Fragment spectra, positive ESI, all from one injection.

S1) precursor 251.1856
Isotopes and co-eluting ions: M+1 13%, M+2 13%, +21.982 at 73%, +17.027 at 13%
[59.0501, 100] <C3H7O+> | [98.9848, 67] | [101.0967, 36] <C6H13O+> | [117.0915, 24] <C6H13O2+> | [159.0420, 17] | [89.0604, 10] <C4H9O2+> | [149.0238, 6] | [83.0863, 6] <C6H11+> | [153.0701, 6] | [57.0344, 6] <C3H5O+> | [233.0372, 5] | [95.0497, 4] <C6H7O+> | [137.0965, 4] | [77.0604, 4] | [233.1908, 3] | [75.0448, 3] | [119.1071, 3] | [97.0078, 3] | [57.0708, 3] | [99.0811, 3] | [191.1048, 3] | [174.9927, 3]
-> Likely formula C12H26O5 ([M+H]+, ion C12H27O5+). Likely class: Organooxygen compounds. Retention 862 s. CE 27.5.
Structure candidates for C12H26O5 [M+H]+, most likely first: Tetrapropylene glycol, CC(O)COC(C)COC(C)COC(C)CO: 0.31; 1-[2-[2-(2-hydroxypropoxy)propoxy]propoxy]propan-2-ol, CC(O)COCC(C)OCC(C)OCC(C)O: 0.06; 3-[3-[3-(3-hydroxypropoxy)propoxy]propoxy]propan-1-ol, OCCCOCCCOCCCOCCCO: 0.05; CC(O)COC(C)COCC(C)OCC(C)O: 0.03; none of these: 0.55

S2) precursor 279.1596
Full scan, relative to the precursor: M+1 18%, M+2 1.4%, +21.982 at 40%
[149.0237, 100] <C8H5O3+> | [57.0708, 21] <C4H9+> | [209.0813, 20] <C11H13O4+> | [191.0707, 16] <C11H11O3+> | [167.0343, 5] <C8H7O4+>
-> Likely formula C16H22O4 ([M+H]+, ion C16H23O4+). Likely class: Benzene and substituted derivatives. Retention 837 s. CE 27.5.
Structure candidates for C16H22O4 [M+H]+, most likely first: 2-O-pentan-2-yl 1-O-propyl benzene-1,2-dicarboxylate, CCCOC(=O)c1ccccc1C(=O)OC(C)CCC: 0.06; Dibutyl phthalate, CCCCOC(=O)c1ccccc1C(=O)OCCCC: 0.04; Diisobutyl phthalate, CC(C)COC(=O)c1ccccc1C(=O)OCC(C)C: 0.03; none of these: 0.87

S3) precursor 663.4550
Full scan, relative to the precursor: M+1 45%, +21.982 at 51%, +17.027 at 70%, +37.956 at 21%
[495.2671, 100] <C30H40O4P+> | [551.3297, 36] <C34H48O4P+> | [439.2043, 24] <C26H32O4P+> | [555.3254, 9] | [607.3927, 9] <C38H56O4P+> | [97.0068, 6] | [55.0297, 4] | [383.1405, 4] | [611.3873, 3] | [57.0708, 3]
-> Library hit: Tris(2,4-di-tert-butylphenyl)phosphate; C42H63O4P; [M+H]+; CC(C)(C)c1ccc(OP(=O)(Oc2ccc(C(C)(C)C)cc2C(C)(C)C)Oc2ccc(C(C)(C)C)cc2C(C)(C)C)c(C(C)(C)C)c1. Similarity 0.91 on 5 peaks. Retention 836 s. CE 27.5.

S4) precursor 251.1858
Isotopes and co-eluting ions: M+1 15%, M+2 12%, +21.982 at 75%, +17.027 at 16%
[59.0500, 100] <C3H7O+> | [98.9848, 63] | [101.0967, 29] <C6H13O+> | [117.0915, 25] <C6H13O2+> | [159.0420, 17] | [89.0604, 7] <C4H9O2+> | [149.0237, 6] | [57.0344, 6] <C3H5O+> | [153.0702, 6] | [83.0863, 6] <C6H11+> | [233.0362, 5] | [137.0965, 4] <C9H13O+> | [75.0448, 4] | [233.1903, 4] | [57.0707, 3] | [95.0497, 3] | [119.1070, 3] | [195.1149, 3] | [121.1228, 3] | [116.9952, 3] | [97.0068, 2] | [174.9930, 2]
-> Likely formula C12H26O5 ([M+H]+, ion C12H27O5+). Likely class: Organooxygen compounds. Retention 840 s. CE 27.5.
Structure candidates for C12H26O5 [M+H]+, most likely first: Tetrapropylene glycol, CC(O)COC(C)COC(C)COC(C)CO: 0.31; 1-[2-[2-(2-hydroxypropoxy)propoxy]propoxy]propan-2-ol, CC(O)COCC(C)OCC(C)OCC(C)O: 0.06; 3-[3-[3-(3-hydroxypropoxy)propoxy]propoxy]propan-1-ol, OCCCOCCCOCCCOCCCO: 0.05; CC(O)COC(C)COCC(C)OCC(C)O: 0.03; none of these: 0.55

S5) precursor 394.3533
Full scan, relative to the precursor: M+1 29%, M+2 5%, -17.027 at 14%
[195.1232, 100] <C8H19O5+> | [89.0605, 72] | [133.0864, 63] | [65.9769, 51] | [97.0070, 18] | [151.0970, 17] <C6H15O4+> | [107.0709, 10] <C4H11O3+> | [149.1176, 10] <C7H17O3+> | [394.3494, 7] | [369.3622, 5] | [342.0850, 5] | [71.0863, 5] <C5H11+> | [84.0952, 4] | [191.2180, 4] | [358.9278, 4] | [220.8821, 4] | [214.0699, 4] | [223.1756, 4] | [205.8186, 4] | [57.0707, 4] | [82.8947, 4] | [62.9841, 4]
-> Likely formula C21H44O5 ([M+NH4]+, ion C21H48NO5+). Likely class: Organooxygen compounds. Retention 863 s. CE 27.5.
Structure candidates for C21H44O5 [M+NH4]+, most likely first: 2-[2-[2-(2-tridecoxyethoxy)ethoxy]ethoxy]ethanol, CCCCCCCCCCCCCOCCOCCOCCOCCO: 0.13; 2-[2-[2-(2-tridecan-7-yloxyethoxy)ethoxy]ethoxy]ethanol, CCCCCCC(CCCCCC)OCCOCCOCCOCCO: 0.06; CCCCCCCCCCCC(C)OCCOCCOCCOCCO (in silico): 0.04; none of these: 0.77

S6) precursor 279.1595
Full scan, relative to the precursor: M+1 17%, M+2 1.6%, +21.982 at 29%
[149.0237, 100] <C8H5O3+> | [209.0813, 22] <C11H13O4+> | [57.0708, 21] <C4H9+> | [191.0707, 15] <C11H11O3+> | [167.0343, 5] <C8H7O4+>
-> Likely formula C16H22O4 ([M+H]+, ion C16H23O4+). Retention 848 s. CE 27.5.
Structure candidates for C16H22O4 [M+H]+, most likely first: 2-O-pentan-2-yl 1-O-propyl benzene-1,2-dicarboxylate, CCCOC(=O)c1ccccc1C(=O)OC(C)CCC: 0.06; Dibutyl phthalate, CCCCOC(=O)c1ccccc1C(=O)OCCCC: 0.04; Diisobutyl phthalate, CC(C)COC(=O)c1ccccc1C(=O)OCC(C)C: 0.03; none of these: 0.87

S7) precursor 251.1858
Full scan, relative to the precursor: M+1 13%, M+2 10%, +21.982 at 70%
[59.0500, 100] <C3H7O+> | [98.9848, 57] | [101.0967, 34] <C6H13O+> | [117.0915, 23] <C6H13O2+> | [159.0421, 14] | [89.0604, 9] <C4H9O2+> | [149.0237, 6] | [83.0863, 6] <C6H11+> | [57.0344, 6] <C3H5O+> | [153.0703, 6] | [137.0965, 6] <C9H13O+> | [233.1909, 4] | [75.0448, 4] <C3H7O2+> | [233.0365, 4] | [191.1051, 3] | [119.1070, 3] | [133.0860, 3] | [116.9953, 3] | [57.0707, 3] | [77.0604, 3] | [233.1534, 3] | [95.0497, 3]
-> Likely formula C12H26O5 ([M+H]+, ion C12H27O5+). Likely class: Organooxygen compounds. Retention 829 s. CE 27.5.
Structure candidates for C12H26O5 [M+H]+, most likely first: Tetrapropylene glycol, CC(O)COC(C)COC(C)COC(C)CO: 0.31; 1-[2-[2-(2-hydroxypropoxy)propoxy]propoxy]propan-2-ol, CC(O)COCC(C)OCC(C)OCC(C)O: 0.06; 3-[3-[3-(3-hydroxypropoxy)propoxy]propoxy]propan-1-ol, OCCCOCCCOCCCOCCCO: 0.05; CC(O)COC(C)COCC(C)OCC(C)O: 0.03; none of these: 0.55

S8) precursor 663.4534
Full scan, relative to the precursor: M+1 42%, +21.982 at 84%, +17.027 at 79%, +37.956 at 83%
[495.2672, 100] <C30H40O4P+> | [551.3300, 41] <C34H48O4P+> | [439.2044, 25] <C26H32O4P+> | [555.3251, 11] | [607.3935, 8] <C38H56O4P+> | [611.3873, 5] | [383.1414, 5] <C22H24O4P+> | [55.0297, 4] | [57.0708, 4] | [499.2619, 2]
-> Tris(2,4-di-tert-butylphenyl)phosphate, C42H63O4P, [M+H]+, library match (level 2). SMILES CC(C)(C)c1ccc(OP(=O)(Oc2ccc(C(C)(C)C)cc2C(C)(C)C)Oc2ccc(C(C)(C)C)cc2C(C)(C)C)c(C(C)(C)C)c1. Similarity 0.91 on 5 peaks. Retention 856 s. CE 27.5.

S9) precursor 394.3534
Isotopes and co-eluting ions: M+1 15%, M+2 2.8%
[195.1231, 100] <C8H19O5+> | [89.0604, 87] | [133.0863, 61] | [107.0708, 20] <C4H11O3+> | [151.0970, 15] <C6H15O4+> | [177.1127, 13] | [97.0073, 13] | [71.0863, 9] <C5H11+> | [149.1179, 9] <C7H17O3+> | [80.9485, 7] | [377.2632, 7] | [85.1019, 6] <C6H13+> | [57.0708, 5] <C4H9+> | [87.0813, 4] <C5H11O+> | [177.9737, 4] | [116.9903, 4]
-> Likely formula C21H44O5 ([M+NH4]+, ion C21H48NO5+). Likely class: Organooxygen compounds. Retention 873 s. CE 27.5.
Structure candidates for C21H44O5 [M+NH4]+, most likely first: 2-[2-[2-(2-tridecoxyethoxy)ethoxy]ethoxy]ethanol, CCCCCCCCCCCCCOCCOCCOCCOCCO: 0.13; 2-[2-[2-(2-tridecan-7-yloxyethoxy)ethoxy]ethoxy]ethanol, CCCCCCC(CCCCCC)OCCOCCOCCOCCO: 0.06; CCCCCCCCCCCC(C)OCCOCCOCCOCCO (in silico): 0.04; none of these: 0.77

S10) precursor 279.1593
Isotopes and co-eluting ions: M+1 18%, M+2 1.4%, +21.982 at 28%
[149.0237, 100] <C8H5O3+> | [57.0708, 22] <C4H9+> | [209.0813, 22] <C11H13O4+> | [191.0707, 15] <C11H11O3+> | [167.0343, 6] <C8H7O4+>
-> Likely formula C16H22O4 ([M+H]+, ion C16H23O4+). Likely class: Benzene and substituted derivatives. Retention 858 s. CE 27.5.
Structure candidates for C16H22O4 [M+H]+, most likely first: 2-O-pentan-2-yl 1-O-propyl benzene-1,2-dicarboxylate, CCCOC(=O)c1ccccc1C(=O)OC(C)CCC: 0.06; Dibutyl phthalate, CCCCOC(=O)c1ccccc1C(=O)OCCCC: 0.04; Diisobutyl phthalate, CC(C)COC(=O)c1ccccc1C(=O)OCC(C)C: 0.03; none of these: 0.87

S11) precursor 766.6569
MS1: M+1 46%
[493.3897, 100] <C30H53O5+> | [109.1017, 85] <C8H13+> | [467.3744, 83] <C28H51O5+> | [577.5208, 71] <C37H69O4+> | [173.1179, 42] <C9H17O3+> | [102.1282, 34] | [67.0551, 32] <C5H7+> | [95.0861, 25] <C7H11+> | [97.0071, 18] | [97.1018, 18] <C7H13+> | [83.0861, 16] <C6H11+> | [81.0706, 16] <C6H9+> | [57.0707, 15] <C4H9+> | [265.2531, 14] <C18H33O+> | [90.9772, 13] | [123.1171, 12] <C9H15+> | [158.9645, 11] | [103.1316, 11] | [226.9525, 10] | [69.0706, 10] <C5H9+> | [232.8972, 9] | [216.9232, 9]
-> Composition C46H88NO7+; not identified further. Likely class: Glycerolipids. Retention 844 s. CE 27.5.

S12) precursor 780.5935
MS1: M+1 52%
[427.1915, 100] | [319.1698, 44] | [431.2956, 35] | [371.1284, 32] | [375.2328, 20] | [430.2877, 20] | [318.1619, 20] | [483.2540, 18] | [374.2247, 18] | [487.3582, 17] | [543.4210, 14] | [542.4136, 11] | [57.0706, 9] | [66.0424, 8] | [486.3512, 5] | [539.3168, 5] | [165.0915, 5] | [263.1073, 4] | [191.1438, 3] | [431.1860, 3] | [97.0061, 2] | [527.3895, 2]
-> No confident match or formula. Retention 854 s. CE 27.5.

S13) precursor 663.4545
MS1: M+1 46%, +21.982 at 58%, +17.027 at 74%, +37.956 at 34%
[495.2670, 100] <C30H40O4P+> | [551.3300, 40] <C34H48O4P+> | [439.2042, 26] <C26H32O4P+> | [555.3245, 10] | [607.3923, 8] <C38H56O4P+> | [66.0764, 7] | [611.3880, 5] | [55.0297, 4] | [57.0707, 4] | [411.2542, 3] | [383.1415, 3] <C22H24O4P+> | [499.2631, 3] | [97.0079, 2]
-> Level 2: Tris(2,4-di-tert-butylphenyl)phosphate | C42H63O4P | [M+H]+ | CC(C)(C)c1ccc(OP(=O)(Oc2ccc(C(C)(C)C)cc2C(C)(C)C)Oc2ccc(C(C)(C)C)cc2C(C)(C)C)c(C(C)(C)C)c1. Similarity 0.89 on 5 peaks. Retention 867 s. CE 27.5.

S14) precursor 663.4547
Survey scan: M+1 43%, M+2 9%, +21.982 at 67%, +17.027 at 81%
[495.2671, 100] <C30H40O4P+> | [551.3301, 38] <C34H48O4P+> | [439.2045, 26] <C26H32O4P+> | [555.3243, 12] | [607.3926, 8] <C38H56O4P+> | [611.3882, 6] | [55.0297, 4] | [97.0086, 4] | [383.1418, 3] <C22H24O4P+> | [57.0708, 3] | [499.2609, 2]
-> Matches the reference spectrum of Tris(2,4-di-tert-butylphenyl)phosphate. Formula C42H63O4P, ion [M+H]+, structure CC(C)(C)c1ccc(OP(=O)(Oc2ccc(C(C)(C)C)cc2C(C)(C)C)Oc2ccc(C(C)(C)C)cc2C(C)(C)C)c(C(C)(C)C)c1. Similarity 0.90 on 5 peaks. Retention 846 s. CE 27.5.

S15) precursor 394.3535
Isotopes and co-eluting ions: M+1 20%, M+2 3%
[195.1232, 100] <C8H19O5+> | [89.0604, 65] | [133.0863, 63] | [107.0707, 19] <C4H11O3+> | [97.0086, 14] | [149.1176, 12] <C7H17O3+> | [177.1126, 12] | [151.0966, 11] <C6H15O4+> | [97.0053, 9] | [71.0862, 8] <C5H11+> | [80.9486, 6] | [167.1288, 6] | [82.9454, 5] | [318.1353, 5] | [268.3329, 4] | [341.1121, 4] | [57.0708, 4] <C4H9+> | [218.9870, 4] | [267.1630, 4]
-> Likely formula C21H44O5 ([M+NH4]+, ion C21H48NO5+). Likely class: Organooxygen compounds. Retention 830 s. CE 27.5.
Structure candidates for C21H44O5 [M+NH4]+, most likely first: 2-[2-[2-(2-tridecoxyethoxy)ethoxy]ethoxy]ethanol, CCCCCCCCCCCCCOCCOCCOCCOCCO: 0.13; 2-[2-[2-(2-tridecan-7-yloxyethoxy)ethoxy]ethoxy]ethanol, CCCCCCC(CCCCCC)OCCOCCOCCOCCO: 0.06; CCCCCCCCCCCC(C)OCCOCCOCCOCCO (in silico): 0.04; none of these: 0.77

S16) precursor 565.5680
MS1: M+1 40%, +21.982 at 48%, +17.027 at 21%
[310.3110, 100] <C20H40NO+> | [282.2797, 93] <C18H36NO+> | [299.3063, 32] <C18H39N2O+> | [309.3269, 31] <C20H41N2+> | [281.2958, 30] <C18H37N2+> | [327.3376, 27] <C20H43N2O+> | [105.0705, 3] | [97.0079, 3] | [565.5671, 2] <C36H73N2O2+ (precursor)>
-> Composition C36H73N2O2+; not identified further. Likely class: Fatty Acyls. Retention 845 s. CE 27.5.

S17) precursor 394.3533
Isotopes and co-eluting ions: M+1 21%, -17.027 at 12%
[195.1232, 100] <C8H19O5+> | [89.0604, 83] | [133.0863, 75] | [151.0970, 17] <C6H15O4+> | [97.0074, 14] | [177.1125, 13] | [107.0708, 11] <C4H11O3+> | [394.3490, 11] | [71.0864, 11] <C5H11+> | [149.1177, 8] <C7H17O3+> | [344.7228, 6] | [377.2620, 6] | [62.9827, 5] | [151.8824, 5] | [138.0668, 4] | [69.0707, 4] <C5H9+> | [187.1956, 4] | [51.9638, 4]
-> Likely formula C21H44O5 ([M+NH4]+, ion C21H48NO5+). Retention 852 s. CE 27.5.
Structure candidates for C21H44O5 [M+NH4]+, most likely first: 2-[2-[2-(2-tridecoxyethoxy)ethoxy]ethoxy]ethanol, CCCCCCCCCCCCCOCCOCCOCCOCCO: 0.13; 2-[2-[2-(2-tridecan-7-yloxyethoxy)ethoxy]ethoxy]ethanol, CCCCCCC(CCCCCC)OCCOCCOCCOCCO: 0.06; CCCCCCCCCCCC(C)OCCOCCOCCOCCO (in silico): 0.04; none of these: 0.77

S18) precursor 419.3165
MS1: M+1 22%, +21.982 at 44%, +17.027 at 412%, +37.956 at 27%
[107.0497, 100] <C7H7O+> | [71.0864, 28] <C5H11+> | [85.1019, 17] <C6H13+> | [57.0708, 15] <C4H9+> | [149.0239, 12] <C8H5O3+> | [149.0603, 11] <C9H9O2+> | [121.0653, 4] <C8H9O+> | [251.0473, 3] | [209.0819, 2] | [97.0085, 2] | [164.9212, 2] | [80.9486, 2] | [307.1101, 2]
-> Likely formula C26H42O4 ([M+H]+, ion C26H43O4+). Retention 852 s. CE 27.5.

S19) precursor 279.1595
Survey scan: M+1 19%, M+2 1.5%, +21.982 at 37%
[149.0237, 100] <C8H5O3+> | [209.0813, 21] <C11H13O4+> | [57.0708, 20] <C4H9+> | [191.0707, 15] <C11H11O3+> | [167.0343, 6] <C8H7O4+>
-> Likely formula C16H22O4 ([M+H]+, ion C16H23O4+). Retention 869 s. CE 27.5.
Structure candidates for C16H22O4 [M+H]+, most likely first: 2-O-pentan-2-yl 1-O-propyl benzene-1,2-dicarboxylate, CCCOC(=O)c1ccccc1C(=O)OC(C)CCC: 0.06; Dibutyl phthalate, CCCCOC(=O)c1ccccc1C(=O)OCCCC: 0.04; Diisobutyl phthalate, CC(C)COC(=O)c1ccccc1C(=O)OCC(C)C: 0.03; none of these: 0.87

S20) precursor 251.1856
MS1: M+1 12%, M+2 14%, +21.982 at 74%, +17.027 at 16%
[59.0500, 100] <C3H7O+> | [98.9848, 61] | [101.0967, 32] <C6H13O+> | [117.0915, 22] <C6H13O2+> | [159.0421, 17] | [89.0604, 10] <C4H9O2+> | [153.0700, 8] | [149.0237, 8] | [57.0344, 7] <C3H5O+> | [233.0366, 5] | [137.0964, 5] <C9H13O+> | [57.0708, 4] <C4H9+> | [95.0497, 4] <C6H7O+> | [83.0862, 4] <C6H11+> | [119.1071, 4] | [133.0863, 4] | [75.0448, 3] | [233.1903, 3] | [97.0071, 3] | [61.0656, 3] | [95.0861, 3] | [233.1539, 3]
-> Likely formula C12H26O5 ([M+H]+, ion C12H27O5+). Retention 851 s. CE 27.5.
Structure candidates for C12H26O5 [M+H]+, most likely first: Tetrapropylene glycol, CC(O)COC(C)COC(C)COC(C)CO: 0.31; 1-[2-[2-(2-hydroxypropoxy)propoxy]propoxy]propan-2-ol, CC(O)COCC(C)OCC(C)OCC(C)O: 0.06; 3-[3-[3-(3-hydroxypropoxy)propoxy]propoxy]propan-1-ol, OCCCOCCCOCCCOCCCO: 0.05; CC(O)COC(C)COCC(C)OCC(C)O: 0.03; none of these: 0.55

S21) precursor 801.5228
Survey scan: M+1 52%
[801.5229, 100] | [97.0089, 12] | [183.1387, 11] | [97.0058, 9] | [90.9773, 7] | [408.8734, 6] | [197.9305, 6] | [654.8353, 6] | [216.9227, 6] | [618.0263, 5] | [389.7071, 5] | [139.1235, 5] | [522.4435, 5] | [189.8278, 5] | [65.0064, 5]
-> Not annotated. Retention 855 s. CE 27.5.

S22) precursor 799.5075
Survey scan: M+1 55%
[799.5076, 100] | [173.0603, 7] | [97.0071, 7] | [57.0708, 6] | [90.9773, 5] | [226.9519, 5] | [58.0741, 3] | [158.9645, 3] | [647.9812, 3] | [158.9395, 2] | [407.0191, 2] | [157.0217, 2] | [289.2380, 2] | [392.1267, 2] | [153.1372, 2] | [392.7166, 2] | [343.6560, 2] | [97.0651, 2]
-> Unassigned. Retention 870 s. CE 27.5.

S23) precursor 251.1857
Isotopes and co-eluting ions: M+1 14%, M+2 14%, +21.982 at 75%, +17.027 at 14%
[59.0500, 100] <C3H7O+> | [98.9848, 66] | [101.0967, 35] <C6H13O+> | [117.0915, 26] <C6H13O2+> | [159.0421, 18] | [149.0237, 9] | [89.0604, 9] <C4H9O2+> | [57.0344, 9] <C3H5O+> | [83.0863, 8] <C6H11+> | [233.0371, 7] | [153.0701, 6] | [137.0964, 6] <C9H13O+> | [75.0448, 4] <C3H7O2+> | [119.1070, 4] <C6H15O2+> | [191.1049, 4] | [57.0707, 4] | [133.0861, 3] | [95.0861, 3] | [233.1907, 3] | [99.0811, 3] | [174.9927, 3] | [97.0056, 3]
-> Likely formula C12H26O5 ([M+H]+, ion C12H27O5+). Likely class: Organooxygen compounds. Retention 872 s. CE 27.5.
Structure candidates for C12H26O5 [M+H]+, most likely first: Tetrapropylene glycol, CC(O)COC(C)COC(C)COC(C)CO: 0.31; 1-[2-[2-(2-hydroxypropoxy)propoxy]propoxy]propan-2-ol, CC(O)COCC(C)OCC(C)OCC(C)O: 0.06; 3-[3-[3-(3-hydroxypropoxy)propoxy]propoxy]propan-1-ol, OCCCOCCCOCCCOCCCO: 0.05; CC(O)COC(C)COCC(C)OCC(C)O: 0.03; none of these: 0.55

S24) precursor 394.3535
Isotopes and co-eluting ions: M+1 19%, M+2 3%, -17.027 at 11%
[89.0604, 100] | [195.1231, 98] <C8H19O5+> | [133.0863, 74] | [97.0071, 32] | [151.0969, 18] <C6H15O4+> | [107.0707, 14] <C4H11O3+> | [394.3478, 14] | [377.2633, 12] | [149.1178, 10] <C7H17O3+> | [177.1124, 9] | [71.0863, 9] <C5H11+> | [80.9485, 8] | [57.0708, 7] <C4H9+> | [82.9458, 6] | [87.0447, 6] <C4H7O2+> | [278.0285, 6] | [334.3672, 5] | [123.9956, 5] | [193.9131, 5]
-> Likely formula C21H44O5 ([M+NH4]+, ion C21H48NO5+). Likely class: Organooxygen compounds. Retention 841 s. CE 27.5.
Structure candidates for C21H44O5 [M+NH4]+, most likely first: 2-[2-[2-(2-tridecoxyethoxy)ethoxy]ethoxy]ethanol, CCCCCCCCCCCCCOCCOCCOCCOCCO: 0.13; 2-[2-[2-(2-tridecan-7-yloxyethoxy)ethoxy]ethoxy]ethanol, CCCCCCC(CCCCCC)OCCOCCOCCOCCO: 0.06; CCCCCCCCCCCC(C)OCCOCCOCCOCCO (in silico): 0.04; none of these: 0.77

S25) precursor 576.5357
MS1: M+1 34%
[97.0079, 100] | [264.2697, 37] <C18H34N+> | [229.2005, 31] | [282.2797, 24] <C18H36NO+> | [236.2379, 16] <C16H30N+> | [169.0242, 16] | [238.2836, 16] | [379.4219, 16] | [302.2670, 15] | [503.0849, 15] | [433.0378, 14] | [415.2286, 13] | [460.3081, 13] | [128.9541, 12] | [116.1026, 12]
-> Cer 37:3;O2, C37H69NO3, [M+H]+; ceramide by its class-specific fragments. Retention 853 s. CE 27.5.

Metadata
Organism: Homo sapiens
Mass spectrometer: Thermo Q Exactive Orbitrap
Treatment: adipogenic differentiation cocktail
Material: Adipocyte spheroids
Method: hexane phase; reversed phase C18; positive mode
Strain: TERT-hWA
Extract: hexane phase
Time: day 6
Data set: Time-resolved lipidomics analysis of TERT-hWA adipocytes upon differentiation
